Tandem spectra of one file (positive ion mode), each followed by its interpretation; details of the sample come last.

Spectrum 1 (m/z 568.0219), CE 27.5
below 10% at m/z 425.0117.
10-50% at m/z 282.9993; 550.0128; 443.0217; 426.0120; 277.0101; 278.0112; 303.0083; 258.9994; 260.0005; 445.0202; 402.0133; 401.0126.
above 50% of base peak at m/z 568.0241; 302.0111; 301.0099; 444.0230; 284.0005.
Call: No annotation.

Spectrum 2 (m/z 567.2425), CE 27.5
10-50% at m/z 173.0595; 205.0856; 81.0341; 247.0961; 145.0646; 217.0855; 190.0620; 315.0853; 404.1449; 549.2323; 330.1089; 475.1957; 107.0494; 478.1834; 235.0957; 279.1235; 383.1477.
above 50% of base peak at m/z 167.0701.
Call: Likely formula C28H38O12 ([M+H]+, ion C28H39O12+). Likely class: Furanoid lignans. Confidence 0.99.
Candidates for C28H38O12 [M+H]+, with the chance of each: COc1cc(C2OCC3C(c4cc(OC)c(OC(CO)CO)c(OC)c4)OCC23)cc(OC)c1OC(CO)CO (in silico): 12%; other: 88%
Annotated peaks: 549.2323 = C28H37O11+ loss of H2O; 478.1834 = C24H30O10+•; 475.1957 = C25H31O9+ loss of C3H8O3; 330.1089 = C18H18O6+•; 315.0853 = C17H15O6+; 279.1235 = C15H19O5+; 247.0961 = C14H15O4+; 235.0957 = C13H15O4+; 217.0855 = C13H13O3+; 205.0856 = C12H13O3+; 190.0620 = C11H10O3+•; 173.0595 = C11H9O2+; 167.0701 = C9H11O3+; 145.0646 = C10H9O+; 107.0494 = C7H7O+; 81.0341 = C5H5O+

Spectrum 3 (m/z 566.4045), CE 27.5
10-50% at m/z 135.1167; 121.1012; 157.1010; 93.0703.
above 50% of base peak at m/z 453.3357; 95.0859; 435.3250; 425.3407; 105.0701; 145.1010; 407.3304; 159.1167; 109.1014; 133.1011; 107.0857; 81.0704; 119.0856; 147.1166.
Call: Likely formula C32H52O7 ([M+NH4]+, ion C32H56NO7+). Confidence 0.99.
Annotated peaks: 453.3357 = C30H45O3+ loss of C2H11NO4; 435.3250 = C30H43O2+ loss of C2H13NO5; 425.3407 = C29H45O2+ loss of C3H11NO5; 407.3304 = C29H43O+ loss of C3H13NO6; 159.1167 = C12H15+; 157.1010 = C12H13+; 147.1166 = C11H15+; 145.1010 = C11H13+; 135.1167 = C10H15+; 133.1011 = C10H13+; 121.1012 = C9H13+; 119.0856 = C9H11+; 109.1014 = C8H13+; 107.0857 = C8H11+; 105.0701 = C8H9+; 95.0859 = C7H11+; 93.0703 = C7H9+; 81.0704 = C6H9+

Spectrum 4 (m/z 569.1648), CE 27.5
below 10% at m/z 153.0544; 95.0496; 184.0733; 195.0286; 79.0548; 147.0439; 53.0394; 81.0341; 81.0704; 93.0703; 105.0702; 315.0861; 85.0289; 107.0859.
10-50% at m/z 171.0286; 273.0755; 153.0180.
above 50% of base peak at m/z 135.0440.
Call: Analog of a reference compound (O=C(C=Cc1ccc(O)cc1)OC1C(Oc2cc(O)c3c(c2)OC(c2ccc(O)cc2)CC3=O)OC(CO)C(O)C1O); mass difference -12.0000, -C. Formula C29H28O12, [M+H]+. Treat the relationship as a lead only. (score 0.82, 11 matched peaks).
Annotated peaks: 315.0861 = C17H15O6+; 273.0755 = C15H13O5+; 195.0286 = C9H7O5+; 171.0286 = C7H7O5+; 153.0544 = C8H9O3+; 153.0180 = C7H5O4+; 147.0439 = C9H7O2+; 135.0440 = C8H7O2+; 85.0289 = C4H5O2+; 81.0341 = C5H5O+; 79.0548 = C6H7+; 53.0394 = C4H5+

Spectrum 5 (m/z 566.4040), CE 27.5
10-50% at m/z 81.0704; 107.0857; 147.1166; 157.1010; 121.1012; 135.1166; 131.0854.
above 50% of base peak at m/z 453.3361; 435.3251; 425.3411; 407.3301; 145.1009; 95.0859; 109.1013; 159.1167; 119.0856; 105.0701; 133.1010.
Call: Likely formula C32H52O7 ([M+NH4]+, ion C32H56NO7+). Confidence 0.99.
Annotated peaks: 453.3361 = C30H45O3+ loss of C2H11NO4; 435.3251 = C30H43O2+ loss of C2H13NO5; 425.3411 = C29H45O2+ loss of C3H11NO5; 407.3301 = C29H43O+ loss of C3H13NO6; 159.1167 = C12H15+; 157.1010 = C12H13+; 147.1166 = C11H15+; 145.1009 = C11H13+; 135.1166 = C10H15+; 133.1010 = C10H13+; 131.0854 = C10H11+; 121.1012 = C9H13+; 119.0856 = C9H11+; 109.1013 = C8H13+; 107.0857 = C8H11+; 105.0701 = C8H9+; 95.0859 = C7H11+; 81.0704 = C6H9+
